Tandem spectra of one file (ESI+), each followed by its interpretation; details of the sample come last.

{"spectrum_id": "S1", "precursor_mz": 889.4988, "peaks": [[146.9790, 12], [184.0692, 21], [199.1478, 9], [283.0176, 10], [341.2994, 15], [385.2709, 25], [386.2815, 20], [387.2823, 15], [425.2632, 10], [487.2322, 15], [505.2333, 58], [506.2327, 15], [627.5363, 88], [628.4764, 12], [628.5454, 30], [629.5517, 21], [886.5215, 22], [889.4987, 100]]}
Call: No annotation. Eluted at 11.5 min.

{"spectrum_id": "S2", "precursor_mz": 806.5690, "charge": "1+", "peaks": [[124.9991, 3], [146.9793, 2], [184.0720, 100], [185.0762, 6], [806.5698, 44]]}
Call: Likely formula C46H80NO8P ([M+H]+, ion C46H81NO8P+). Class: Glycerophospholipids. (p = 0.94). Eluted at 11.2 min.
Assigned peaks: 184.0720: C5H15NO4P+; 806.5698: C46H81NO8P+ precursor

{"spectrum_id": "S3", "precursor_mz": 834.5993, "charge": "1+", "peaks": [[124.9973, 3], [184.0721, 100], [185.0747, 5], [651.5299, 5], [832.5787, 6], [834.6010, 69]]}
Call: Lipid: PC 40:6 (C48H84NO8P, [M+H]+). Eluted at 11.1 min.
Assigned peaks: 184.0721: C5H15NO4P+; 834.6010: C48H85NO8P+ precursor

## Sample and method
Sample origin: Mus musculus
Acquired on: maXis
Preparation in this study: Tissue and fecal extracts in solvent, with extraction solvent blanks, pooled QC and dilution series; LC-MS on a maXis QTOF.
Project: CalTech murine model autism study
Accession: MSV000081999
